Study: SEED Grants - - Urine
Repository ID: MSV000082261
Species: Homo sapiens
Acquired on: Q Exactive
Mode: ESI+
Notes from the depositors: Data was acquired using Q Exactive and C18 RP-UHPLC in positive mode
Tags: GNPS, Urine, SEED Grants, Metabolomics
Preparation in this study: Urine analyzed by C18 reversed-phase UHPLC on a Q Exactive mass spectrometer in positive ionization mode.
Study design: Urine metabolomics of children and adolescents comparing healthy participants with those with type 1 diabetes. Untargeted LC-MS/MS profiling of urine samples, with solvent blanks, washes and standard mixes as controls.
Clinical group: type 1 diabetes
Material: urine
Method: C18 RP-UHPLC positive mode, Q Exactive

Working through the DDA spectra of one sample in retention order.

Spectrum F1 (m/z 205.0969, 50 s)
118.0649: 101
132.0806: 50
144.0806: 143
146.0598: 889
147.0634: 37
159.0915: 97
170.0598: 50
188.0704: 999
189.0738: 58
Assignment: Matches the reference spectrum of Tryptophan. Formula C11H12N2O2, ion [M+H]+, structure NC(Cc1c[nH]c2ccccc12)C(=O)O. Could also be O=C(O)CNCc1c[nH]c2ccccc12. Class: Organoheterocyclic compounds > Indoles and derivatives.
Fragment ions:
- 118.0649: C8H8N+ (loss of C3H5NO2)
- 132.0806: C9H10N+ (loss of C2H3NO2)
- 144.0806: C10H10N+ (loss of CH3NO2)
- 146.0598: C9H8NO+ (loss of C2H5NO)
- 159.0915: C10H11N2+ (loss of CH2O2)
- 170.0598: C11H8NO+ (loss of H2O + NH3)
- 188.0704: C11H10NO2+ (loss of NH3)

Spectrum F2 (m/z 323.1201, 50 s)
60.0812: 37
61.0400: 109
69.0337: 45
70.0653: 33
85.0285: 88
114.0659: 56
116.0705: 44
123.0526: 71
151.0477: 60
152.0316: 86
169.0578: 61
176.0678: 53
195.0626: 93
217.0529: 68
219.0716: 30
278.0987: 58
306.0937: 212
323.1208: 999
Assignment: C13H20N2NaO6+; most likely C13H20N2O6 as [M+Na]+. No structure assigned. Likely class: Carboxylic acids and derivatives. Estimated probability 0.92.
Fragment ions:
- 60.0812: C3H10N+
- 69.0337: C4H5O+
- 70.0653: C4H8N+
- 85.0285: C4H5O2+
- 116.0705: C5H10NO2+
- 123.0526: C4H8N2NaO+
- 151.0477: C5H8N2NaO2+
- 152.0316: C5H7NNaO3+
- 169.0578: C5H10N2NaO3+
- 176.0678: C8H11NNaO2+
- 195.0626: C8H12NaO4+
- 278.0987: C12H17NNaO5+ (loss of CH3NO)
- 306.0937: C13H17NNaO6+ (loss of NH3)
- 323.1208: precursor

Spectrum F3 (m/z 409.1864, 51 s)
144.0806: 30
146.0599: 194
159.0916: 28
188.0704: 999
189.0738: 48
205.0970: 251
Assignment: Composition C22H25N4O4+; not identified further. Likely class: Indoles and derivatives. Estimated probability 0.99.
Fragment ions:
- 146.0599: C9H8NO+
- 188.0704: C11H10NO2+
- 205.0970: C11H13N2O2+
Possible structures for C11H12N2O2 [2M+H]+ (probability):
- 30% Tryptophan, NC(Cc1c[nH]c2ccccc12)C(=O)O
- 70% other

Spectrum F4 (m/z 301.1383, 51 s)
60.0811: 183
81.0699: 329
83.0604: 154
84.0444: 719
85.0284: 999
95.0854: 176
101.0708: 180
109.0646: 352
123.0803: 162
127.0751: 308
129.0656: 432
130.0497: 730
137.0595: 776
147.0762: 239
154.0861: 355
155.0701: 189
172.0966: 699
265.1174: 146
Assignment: Composition C13H21N2O6+; not identified further. Likely class: Carboxylic acids and derivatives. Estimated probability 1.00.
Fragment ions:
- 60.0811: C3H10N+
- 81.0699: C6H9+
- 83.0604: C4H7N2+
- 84.0444: C4H6NO+
- 85.0284: C4H5O2+
- 95.0854: C7H11+
- 101.0708: C4H9N2O+
- 109.0646: C7H9O+
- 123.0803: C8H11O+
- 127.0751: C7H11O2+
- 129.0656: C5H9N2O2+
- 130.0497: C5H8NO3+
- 137.0595: C8H9O2+
- 147.0762: C5H11N2O3+
- 154.0861: C8H12NO2+
- 155.0701: C8H11O3+
- 172.0966: C8H14NO3+
- 265.1174: C13H17N2O4+ (loss of 2 H2O)

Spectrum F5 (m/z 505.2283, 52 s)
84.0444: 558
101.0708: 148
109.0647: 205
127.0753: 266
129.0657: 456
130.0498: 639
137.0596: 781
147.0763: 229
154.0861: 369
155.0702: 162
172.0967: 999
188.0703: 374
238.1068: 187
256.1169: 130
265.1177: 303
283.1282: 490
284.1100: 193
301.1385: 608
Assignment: C24H33N4O8+; most likely C24H32N4O8 as [M+H]+. No structure assigned. Likely class: Carboxylic acids and derivatives. Estimated probability 0.96.
Fragment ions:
- 84.0444: C4H6NO+
- 101.0708: C4H9N2O+
- 109.0647: C7H9O+
- 127.0753: C7H11O2+
- 129.0657: C5H9N2O2+
- 130.0498: C5H8NO3+
- 137.0596: C8H9O2+
- 147.0763: C5H11N2O3+
- 154.0861: C8H12NO2+
- 155.0702: C8H11O3+
- 172.0967: C8H14NO3+
- 188.0703: C11H10NO2+
- 238.1068: C12H16NO4+
- 256.1169: C12H18NO5+
- 265.1177: C13H17N2O4+
- 283.1282: C13H19N2O5+
- 284.1100: C8H18N3O8+
- 301.1385: C13H21N2O6+

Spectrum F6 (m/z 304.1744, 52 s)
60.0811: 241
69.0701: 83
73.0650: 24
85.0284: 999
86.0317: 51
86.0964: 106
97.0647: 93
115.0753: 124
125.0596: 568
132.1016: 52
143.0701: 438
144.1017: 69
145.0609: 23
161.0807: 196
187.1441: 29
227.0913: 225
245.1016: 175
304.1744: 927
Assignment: acylcarnitine; CAR 7:1;O2; C14H25NO6; [M+H]+.
Fragment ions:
- 60.0811: C3H10N+
- 69.0701: C5H9+
- 85.0284: C4H5O2+
- 86.0964: C5H12N+
- 97.0647: C6H9O+
- 115.0753: C6H11O2+
- 125.0596: C7H9O2+
- 132.1016: C6H14NO2+
- 143.0701: C7H11O3+
- 144.1017: C7H14NO2+
- 161.0807: C7H13O4+
- 227.0913: C11H15O5+ (loss of C3H11NO)
- 245.1016: C11H17O6+ (loss of C3H9N)
- 304.1744: precursor

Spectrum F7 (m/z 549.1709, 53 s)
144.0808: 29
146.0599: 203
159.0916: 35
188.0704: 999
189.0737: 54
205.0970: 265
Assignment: Not annotated.

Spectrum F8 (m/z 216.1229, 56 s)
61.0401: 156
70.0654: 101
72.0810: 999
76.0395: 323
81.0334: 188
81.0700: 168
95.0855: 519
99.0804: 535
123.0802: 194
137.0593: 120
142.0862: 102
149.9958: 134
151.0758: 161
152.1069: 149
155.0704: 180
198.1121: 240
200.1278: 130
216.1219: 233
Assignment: C10H18NO4+; most likely C10H17NO4 as [M+H]+. No structure assigned. Likely class: Carboxylic acids and derivatives. Estimated probability 0.97.
Fragment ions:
- 70.0654: C4H8N+
- 72.0810: C4H10N+
- 76.0395: C2H6NO2+
- 81.0334: C5H5O+
- 81.0700: C6H9+
- 95.0855: C7H11+
- 99.0804: C6H11O+
- 123.0802: C8H11O+ (loss of C2H7NO3)
- 137.0593: C8H9O2+ (loss of C2H9NO2)
- 142.0862: C7H12NO2+ (loss of C3H6O2)
- 151.0758: C9H11O2+ (loss of CH7NO2)
- 152.1069: C9H14NO+ (loss of CH2O2 + H2O)
- 155.0704: C8H11O3+ (loss of C2H7NO)
- 198.1121: C10H16NO3+ (loss of H2O)
- 216.1219: precursor

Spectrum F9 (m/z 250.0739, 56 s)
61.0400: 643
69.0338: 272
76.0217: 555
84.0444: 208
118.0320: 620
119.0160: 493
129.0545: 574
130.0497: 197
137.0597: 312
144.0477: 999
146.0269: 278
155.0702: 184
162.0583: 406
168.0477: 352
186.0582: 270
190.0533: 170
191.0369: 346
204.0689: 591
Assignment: C9H16NO5S+; most likely C9H15NO5S as [M+H]+. No structure assigned. Likely class: Carboxylic acids and derivatives. Estimated probability 0.99.
Fragment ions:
- 69.0338: C4H5O+
- 76.0217: C2H6NS+
- 84.0444: C4H6NO+
- 118.0320: C4H8NOS+
- 119.0160: C4H7O2S+
- 129.0545: C6H9O3+
- 130.0497: C5H8NO3+
- 137.0597: C8H9O2+
- 144.0477: C6H10NOS+
- 146.0269: C5H8NO2S+
- 155.0702: C8H11O3+ (loss of CH5NO2S)
- 162.0583: C6H12NO2S+ (loss of C3H4O3)
- 168.0477: C8H10NOS+ (loss of CH6O4)
- 186.0582: C8H12NO2S+ (loss of CH2O2 + H2O)
- 190.0533: C7H12NO3S+ (loss of C2H4O2)
- 191.0369: C7H11O4S+ (loss of C2H5NO)
- 204.0689: C8H14NO3S+ (loss of CH2O2)
Possible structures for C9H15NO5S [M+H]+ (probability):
- 16% CC(=O)NC(CSCC(C)C(=O)O)C(=O)O
- 10% 3-[(2R)-2-acetamido-2-carboxyethyl]sulfanylbutanoic acid, CC(=O)NC(CSC(C)CC(=O)O)C(=O)O
- 74% other

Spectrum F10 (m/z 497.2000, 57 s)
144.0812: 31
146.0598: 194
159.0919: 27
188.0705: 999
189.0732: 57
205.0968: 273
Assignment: Unassigned.

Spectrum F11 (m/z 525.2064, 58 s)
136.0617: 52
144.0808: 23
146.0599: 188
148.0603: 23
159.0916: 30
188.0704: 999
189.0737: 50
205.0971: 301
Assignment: Not annotated.

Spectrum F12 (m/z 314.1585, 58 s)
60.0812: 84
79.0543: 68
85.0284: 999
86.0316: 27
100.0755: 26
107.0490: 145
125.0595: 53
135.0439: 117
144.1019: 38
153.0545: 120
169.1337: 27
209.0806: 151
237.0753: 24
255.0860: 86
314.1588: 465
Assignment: Composition C15H24NO6+; not identified further. Likely class: Fatty Acyls. Estimated probability 1.00.
Fragment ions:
- 60.0812: C3H10N+
- 79.0543: C6H7+
- 85.0284: C4H5O2+
- 107.0490: C7H7O+
- 125.0595: C7H9O2+
- 135.0439: C8H7O2+
- 153.0545: C8H9O3+
- 209.0806: C11H13O4+
- 255.0860: C12H15O6+ (loss of C3H9N)
- 314.1588: precursor

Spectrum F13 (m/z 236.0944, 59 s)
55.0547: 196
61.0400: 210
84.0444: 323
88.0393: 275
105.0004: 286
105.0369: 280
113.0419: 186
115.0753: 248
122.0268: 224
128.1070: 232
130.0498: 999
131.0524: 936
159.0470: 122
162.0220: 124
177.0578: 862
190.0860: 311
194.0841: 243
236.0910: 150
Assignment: C9H18NO4S+; most likely C9H17NO4S as [M+H]+. No structure assigned. Likely class: Carboxylic acids and derivatives. Estimated probability 0.98.
Fragment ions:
- 55.0547: C4H7+
- 84.0444: C4H6NO+
- 88.0393: C3H6NO2+
- 105.0004: C3H5O2S+
- 105.0369: C4H9OS+
- 113.0419: C6H9S+
- 115.0753: C6H11O2+
- 122.0268: C3H8NO2S+
- 128.1070: C7H14NO+
- 130.0498: C5H8NO3+
- 131.0524: C6H11OS+
- 159.0470: C7H11O2S+ (loss of C2H7NO2)
- 162.0220: C5H8NO3S+ (loss of C4H10O)
- 177.0578: C7H13O3S+ (loss of C2H5NO)
- 194.0841: C7H16NO3S+ (loss of C2H2O)
Possible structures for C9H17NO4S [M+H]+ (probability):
- 12% 2-acetamido-3-(4-hydroxybutan-2-ylsulfanyl)propanoic acid, CC(=O)NC(CSC(C)CCO)C(=O)O
- 5% CC(=O)NC(CSCC(C)CO)C(=O)O
- 83% other

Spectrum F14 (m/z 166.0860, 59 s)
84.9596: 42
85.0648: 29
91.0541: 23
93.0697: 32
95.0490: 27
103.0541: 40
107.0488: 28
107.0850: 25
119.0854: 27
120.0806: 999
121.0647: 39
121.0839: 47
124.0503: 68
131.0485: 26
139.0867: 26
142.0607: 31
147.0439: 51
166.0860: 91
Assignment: [M+H]+ of C9H11NO2. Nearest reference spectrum Phenylalanine, NC(Cc1ccccc1)C(=O)O; the fit is partial, so an isomer is as likely. Belongs to Carboxylic acids and derivatives.
Fragment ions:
- 91.0541: C7H7+ (loss of C2H5NO2)
- 93.0697: C7H9+ (loss of C2H3NO2)
- 103.0541: C8H7+ (loss of CH5NO2)
- 107.0488: C7H7O+ (loss of C2H5NO)
- 120.0806: C8H10N+ (loss of CH2O2)
- 131.0485: C9H7O+ (loss of H2O + NH3)
- 166.0860: precursor

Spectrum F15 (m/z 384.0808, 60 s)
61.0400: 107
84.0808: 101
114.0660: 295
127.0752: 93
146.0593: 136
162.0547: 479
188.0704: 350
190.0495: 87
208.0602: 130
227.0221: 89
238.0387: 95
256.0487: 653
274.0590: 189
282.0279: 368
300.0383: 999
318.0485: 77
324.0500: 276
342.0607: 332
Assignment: Best formula C16H15F2N3O4S as [M+H]+; not identified further.
Fragment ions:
- 84.0808: C5H10N+
- 114.0660: C4H8N3O+
- 127.0752: C7H11O2+
- 146.0593: C9H8NO+
- 162.0547: C9H8NO2+
- 188.0704: C11H10NO2+
- 274.0590: C11H12F2N2O2S+•
- 282.0279: C12H8F2N2O2S+•
- 300.0383: C15H8F2N3S+ (loss of CH8O4)
- 324.0500: C15H12F2NO3S+ (loss of CH4N2O)
- 342.0607: C15H14F2NO4S+ (loss of CH2N2)

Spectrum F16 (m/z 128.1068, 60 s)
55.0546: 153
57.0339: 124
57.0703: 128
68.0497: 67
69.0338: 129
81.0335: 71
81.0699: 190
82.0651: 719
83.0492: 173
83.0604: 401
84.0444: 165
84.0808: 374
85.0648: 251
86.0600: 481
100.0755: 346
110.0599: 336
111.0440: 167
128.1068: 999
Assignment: Composition C7H14NO+; not identified further. Estimated probability 0.99.
Fragment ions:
- 55.0546: C4H7+ (loss of C3H7NO)
- 57.0339: C3H5O+ (loss of C4H9N)
- 57.0703: C4H9+ (loss of C3H5NO)
- 68.0497: C4H6N+ (loss of C3H8O)
- 69.0338: C4H5O+ (loss of C3H9N)
- 81.0699: C6H9+ (loss of CH5NO)
- 82.0651: C5H8N+ (loss of C2H6O)
- 83.0492: C5H7O+ (loss of C2H7N)
- 84.0444: C4H6NO+ (loss of C3H8)
- 84.0808: C5H10N+ (loss of C2H4O)
- 85.0648: C5H9O+ (loss of C2H5N)
- 86.0600: C4H8NO+ (loss of C3H6)
- 100.0755: C5H10NO+ (loss of C2H4)
- 128.1068: precursor

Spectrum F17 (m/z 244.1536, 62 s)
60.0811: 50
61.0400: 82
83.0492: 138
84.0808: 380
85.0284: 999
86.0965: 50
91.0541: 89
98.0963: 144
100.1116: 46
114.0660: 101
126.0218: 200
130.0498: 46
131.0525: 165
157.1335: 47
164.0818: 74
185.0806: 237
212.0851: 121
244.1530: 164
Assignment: Level 3: CAR 5:1 | C12H21NO4 | [M+H]+. Double-bond position and branching are not determined.
Fragment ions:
- 60.0811: C3H10N+
- 83.0492: C5H7O+
- 84.0808: C5H10N+
- 85.0284: C4H5O2+
- 86.0965: C5H12N+
- 91.0541: C7H7+
- 98.0963: C6H12N+
- 100.1116: C6H14N+
- 130.0498: C5H8NO3+
- 185.0806: C9H13O4+ (loss of C3H9N)
- 244.1530: precursor

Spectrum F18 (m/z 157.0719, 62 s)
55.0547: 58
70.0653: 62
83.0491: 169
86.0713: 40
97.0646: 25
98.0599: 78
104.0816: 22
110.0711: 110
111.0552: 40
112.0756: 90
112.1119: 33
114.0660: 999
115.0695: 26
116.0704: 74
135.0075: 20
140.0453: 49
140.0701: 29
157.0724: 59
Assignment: Composition C5H9N4O2+; not identified further. Estimated probability 1.00.
Fragment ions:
- 70.0653: C4H8N+ (loss of CHN3O2)
- 86.0713: C3H8N3+ (loss of C2HNO2)
- 114.0660: C4H8N3O+ (loss of HNCO)
- 140.0453: C5H6N3O2+ (loss of NH3)
- 157.0724: precursor

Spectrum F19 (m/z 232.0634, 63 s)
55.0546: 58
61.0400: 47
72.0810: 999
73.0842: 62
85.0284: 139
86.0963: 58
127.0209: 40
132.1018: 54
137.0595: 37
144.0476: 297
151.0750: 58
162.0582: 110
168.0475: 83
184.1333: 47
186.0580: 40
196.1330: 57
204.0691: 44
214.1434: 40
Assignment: Composition C9H14NO4S+; not identified further. Estimated probability 0.93.
Fragment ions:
- 55.0546: C4H7+
- 72.0810: C4H10N+
- 85.0284: C4H5O2+
- 86.0963: C5H12N+
- 132.1018: C6H14NO2+ (loss of C3O2S)
- 144.0476: C6H10NOS+ (loss of C3H4O3)
- 151.0750: C9H11O2+ (loss of H3NO2S)
- 162.0582: C6H12NO2S+ (loss of C3H2O2)
- 168.0475: C8H10NOS+ (loss of CH2O2 + H2O)
- 204.0691: C8H14NO3S+ (loss of CO)
Possible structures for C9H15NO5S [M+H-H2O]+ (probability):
- 7% CC(=O)NC(CSCC(C)C(=O)O)C(=O)O
- 3% CC(=O)NC(CSCCCC(=O)O)C(=O)O (in silico)
- 90% other

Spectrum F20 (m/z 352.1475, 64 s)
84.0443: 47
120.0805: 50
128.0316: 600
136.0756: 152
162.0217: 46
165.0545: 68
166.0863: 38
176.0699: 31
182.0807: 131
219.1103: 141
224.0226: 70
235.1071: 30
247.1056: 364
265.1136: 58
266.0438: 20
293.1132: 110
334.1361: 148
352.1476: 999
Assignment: C14H23N3NaO6+; most likely C14H23N3O6 as [M+Na]+. No structure assigned. Estimated probability 0.93.
Fragment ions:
- 84.0443: C4H6NO+
- 120.0805: C8H10N+
- 128.0316: C3H7NNaO3+
- 136.0756: C8H10NO+
- 165.0545: C9H9O3+
- 166.0863: C9H12NO2+
- 176.0699: C10H10NO2+
- 182.0807: C9H12NO3+
- 219.1103: C10H16N2NaO2+
- 235.1071: C12H15N2O3+
- 247.1056: C11H16N2NaO3+
- 293.1132: C14H17N2O5+ (loss of H6NNaO)
- 334.1361: C14H21N3NaO5+ (loss of H2O)
- 352.1476: precursor

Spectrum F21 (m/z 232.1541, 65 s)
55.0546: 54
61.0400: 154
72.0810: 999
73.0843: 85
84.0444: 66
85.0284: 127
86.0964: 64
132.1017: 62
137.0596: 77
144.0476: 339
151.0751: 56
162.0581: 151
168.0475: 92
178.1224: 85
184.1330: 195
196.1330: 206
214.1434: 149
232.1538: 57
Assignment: Composition C11H22NO4+; not identified further. Estimated probability 0.90.
Fragment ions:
- 55.0546: C4H7+
- 72.0810: C4H10N+
- 84.0444: C4H6NO+
- 85.0284: C4H5O2+
- 86.0964: C5H12N+
- 132.1017: C6H14NO2+
- 137.0596: C8H9O2+ (loss of C3H13NO2)
- 151.0751: C9H11O2+ (loss of C2H11NO2)
- 178.1224: C11H16NO+ (loss of 3 H2O)
- 184.1330: C10H18NO2+ (loss of CH4O2)
- 196.1330: C11H18NO2+ (loss of 2 H2O)
- 214.1434: C11H20NO3+ (loss of H2O)
- 232.1538: precursor

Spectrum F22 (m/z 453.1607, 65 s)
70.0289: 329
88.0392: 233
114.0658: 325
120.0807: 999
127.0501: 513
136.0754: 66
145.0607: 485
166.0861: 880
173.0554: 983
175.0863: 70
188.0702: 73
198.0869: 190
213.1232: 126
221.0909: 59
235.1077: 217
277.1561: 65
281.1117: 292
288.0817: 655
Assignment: C19H25N4O9+; most likely C19H24N4O9 as [M+H]+. No structure assigned. Estimated probability 1.00.
Fragment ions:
- 70.0289: C3H4NO+
- 88.0392: C3H6NO2+
- 114.0658: C4H8N3O+
- 120.0807: C8H10N+
- 127.0501: C5H7N2O2+
- 136.0754: C8H10NO+
- 145.0607: C5H9N2O3+
- 166.0861: C9H12NO2+
- 173.0554: C6H9N2O4+
- 175.0863: C10H11N2O+
- 188.0702: C11H10NO2+
- 198.0869: C8H12N3O3+
- 213.1232: C10H17N2O3+
- 221.0909: C11H13N2O3+
- 235.1077: C12H15N2O3+
- 281.1117: C13H17N2O5+
- 288.0817: C10H14N3O7+
Possible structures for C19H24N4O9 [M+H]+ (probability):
- 7% NCC(=O)NC(CC(=O)O)C(=O)NC(CC(=O)O)C(=O)NC(Cc1ccccc1)C(=O)O (in silico)
- 4% NC(CC(=O)O)C(=O)NCC(=O)NC(CC(=O)O)C(=O)NC(Cc1ccccc1)C(=O)O (in silico)
- 89% other

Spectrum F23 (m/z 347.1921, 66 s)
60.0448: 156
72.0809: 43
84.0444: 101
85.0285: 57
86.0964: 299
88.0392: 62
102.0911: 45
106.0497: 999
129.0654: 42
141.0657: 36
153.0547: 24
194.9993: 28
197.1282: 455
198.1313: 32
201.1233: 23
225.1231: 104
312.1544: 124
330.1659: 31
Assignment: C14H27N4O6+; most likely C14H23N3O6 as [M+NH4]+. No structure assigned. Estimated probability 0.99.
Fragment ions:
- 60.0448: C2H6NO+
- 72.0809: C4H10N+
- 84.0444: C4H6NO+
- 85.0285: C4H5O2+
- 86.0964: C5H12N+
- 88.0392: C3H6NO2+
- 102.0911: C5H12NO+
- 106.0497: C3H8NO3+
- 129.0654: C5H9N2O2+
- 197.1282: C10H17N2O2+
- 225.1231: C11H17N2O3+
- 312.1544: C14H22N3O5+ (loss of H2O + NH3)
Possible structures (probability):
- 5% Gln-Ile-Ser, CCC(C)C(NC(=O)C(N)CCC(N)=O)C(=O)NC(CO)C(=O)O as [M+H]+
- 5% Gln-Leu-Ser, CC(C)CC(NC(=O)C(N)CCC(N)=O)C(=O)NC(CO)C(=O)O as [M+H]+
- 4% CC(C)CC(NC(=O)C1CCC(=O)N1)C(=O)NC(CO)C(=O)O as [M+NH4]+ (in silico)
- 86% other

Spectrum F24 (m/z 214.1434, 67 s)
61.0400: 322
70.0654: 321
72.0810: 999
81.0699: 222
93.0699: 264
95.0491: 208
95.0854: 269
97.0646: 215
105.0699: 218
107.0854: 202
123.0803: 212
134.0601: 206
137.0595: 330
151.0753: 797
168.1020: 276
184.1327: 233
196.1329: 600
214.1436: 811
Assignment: Composition C11H20NO3+; not identified further. Estimated probability 0.99.
Fragment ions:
- 70.0654: C4H8N+
- 72.0810: C4H10N+
- 81.0699: C6H9+
- 93.0699: C7H9+
- 95.0491: C6H7O+
- 95.0854: C7H11+
- 97.0646: C6H9O+
- 105.0699: C8H9+
- 107.0854: C8H11+
- 123.0803: C8H11O+ (loss of C3H9NO2)
- 134.0601: C8H8NO+ (loss of C3H12O2)
- 137.0595: C8H9O2+ (loss of C3H11NO)
- 151.0753: C9H11O2+ (loss of C2H9NO)
- 168.1020: C9H14NO2+ (loss of C2H6O)
- 184.1327: C10H18NO2+ (loss of CH2O)
- 196.1329: C11H18NO2+ (loss of H2O)
- 214.1436: precursor

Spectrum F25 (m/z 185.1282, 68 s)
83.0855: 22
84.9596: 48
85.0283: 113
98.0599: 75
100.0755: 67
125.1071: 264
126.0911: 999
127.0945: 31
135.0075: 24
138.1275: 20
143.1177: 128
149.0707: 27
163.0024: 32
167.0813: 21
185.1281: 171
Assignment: C9H17N2O2+; most likely C9H16N2O2 as [M+H]+. No structure assigned. Estimated probability 0.93.
Fragment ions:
- 85.0283: C4H5O2+
- 98.0599: C5H8NO+ (loss of C4H9NO)
- 100.0755: C5H10NO+ (loss of C4H7NO)
- 125.1071: C7H13N2+ (loss of C2H4O2)
- 126.0911: C7H12NO+ (loss of C2H5NO)
- 143.1177: C7H15N2O+ (loss of C2H2O)
- 185.1281: precursor
Possible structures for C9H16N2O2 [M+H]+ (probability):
- 48% N-[3-(2-oxopyrrolidin-1-yl)propyl]acetamide, CC(=O)NCCCN1CCCC1=O
- 52% other

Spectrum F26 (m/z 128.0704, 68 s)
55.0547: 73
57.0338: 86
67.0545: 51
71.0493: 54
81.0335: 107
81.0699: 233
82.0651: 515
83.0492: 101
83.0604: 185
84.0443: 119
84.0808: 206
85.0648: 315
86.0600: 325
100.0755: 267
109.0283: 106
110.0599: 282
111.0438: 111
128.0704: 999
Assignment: Composition C6H10NO2+; not identified further. Estimated probability 0.98.
Fragment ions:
- 55.0547: C4H7+ (loss of C2H3NO2)
- 57.0338: C3H5O+ (loss of C3H5NO)
- 67.0545: C5H7+ (loss of CH3NO2)
- 71.0493: C4H7O+ (loss of C2H3NO)
- 81.0335: C5H5O+ (loss of CH5NO)
- 82.0651: C5H8N+ (loss of CH2O2)
- 83.0492: C5H7O+ (loss of CH3NO)
- 84.0443: C4H6NO+ (loss of C2H4O)
- 84.0808: C5H10N+ (loss of CO2)
- 85.0648: C5H9O+ (loss of HNCO)
- 86.0600: C4H8NO+ (loss of C2H2O)
- 100.0755: C5H10NO+ (loss of CO)
- 110.0599: C6H8NO+ (loss of H2O)
- 111.0438: C6H7O2+ (loss of NH3)
- 128.0704: precursor

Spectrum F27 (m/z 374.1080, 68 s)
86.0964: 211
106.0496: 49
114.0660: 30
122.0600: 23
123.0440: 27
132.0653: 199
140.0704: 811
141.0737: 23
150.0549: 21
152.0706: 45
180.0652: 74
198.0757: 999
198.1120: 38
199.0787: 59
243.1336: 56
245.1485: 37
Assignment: C15H20NO10+; most likely C15H19NO10 as [M+H]+. No structure assigned. Likely class: Organooxygen compounds. Estimated probability 0.99.
Fragment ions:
- 86.0964: C5H12N+
- 106.0496: C3H8NO3+
- 132.0653: C5H10NO3+
- 140.0704: C7H10NO2+
- 152.0706: C8H10NO2+
- 180.0652: C9H10NO3+
- 198.0757: C9H12NO4+

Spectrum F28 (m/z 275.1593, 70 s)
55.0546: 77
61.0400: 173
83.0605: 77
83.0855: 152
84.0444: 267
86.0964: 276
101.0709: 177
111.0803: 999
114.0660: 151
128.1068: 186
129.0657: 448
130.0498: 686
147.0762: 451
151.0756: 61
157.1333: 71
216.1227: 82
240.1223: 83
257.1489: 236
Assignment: C12H23N2O5+; most likely C12H22N2O5 as [M+H]+. No structure assigned. Likely class: Carboxylic acids and derivatives. Estimated probability 0.98.
Fragment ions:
- 55.0546: C4H7+
- 83.0605: C4H7N2+
- 83.0855: C6H11+
- 84.0444: C4H6NO+
- 86.0964: C5H12N+
- 101.0709: C4H9N2O+
- 111.0803: C7H11O+
- 128.1068: C7H14NO+
- 129.0657: C5H9N2O2+
- 130.0498: C5H8NO3+
- 147.0762: C5H11N2O3+
- 151.0756: C9H11O2+
- 157.1333: C8H17N2O+
- 216.1227: C10H18NO4+ (loss of C2H5NO)
- 240.1223: C12H18NO4+ (loss of H2O + NH3)
- 257.1489: C12H21N2O4+ (loss of H2O)
Possible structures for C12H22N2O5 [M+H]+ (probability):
- 6% N(2)-(3-hydroxy-3-methylhexanoyl)-glutamine, CCCC(C)(O)CC(=O)NC(CCC(N)=O)C(=O)O
- 4% 5-amino-2-(3-hydroxyheptanoylamino)-5-oxopentanoic acid, CCCCC(O)CC(=O)NC(CCC(N)=O)C(=O)O (in silico)
- 90% other

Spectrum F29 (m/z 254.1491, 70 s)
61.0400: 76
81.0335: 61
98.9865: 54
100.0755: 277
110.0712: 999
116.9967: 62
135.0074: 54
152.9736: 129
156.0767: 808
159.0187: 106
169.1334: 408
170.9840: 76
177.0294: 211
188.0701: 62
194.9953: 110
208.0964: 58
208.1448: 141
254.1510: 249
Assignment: [M+H]+ of C12H19N3O3; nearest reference CCCCCC(=O)NC(Cc1c[nH]cn1)C(=O)O, or a close isomer.
Fragment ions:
- 100.0755: C5H10NO+
- 110.0712: C5H8N3+
- 156.0767: C6H10N3O2+ (loss of C6H10O)
- 169.1334: C9H17N2O+ (loss of C3H3NO2)
- 208.0964: C11H14NO3+ (loss of CH6N2)
- 208.1448: C11H18N3O+ (loss of CH2O2)
- 254.1510: precursor
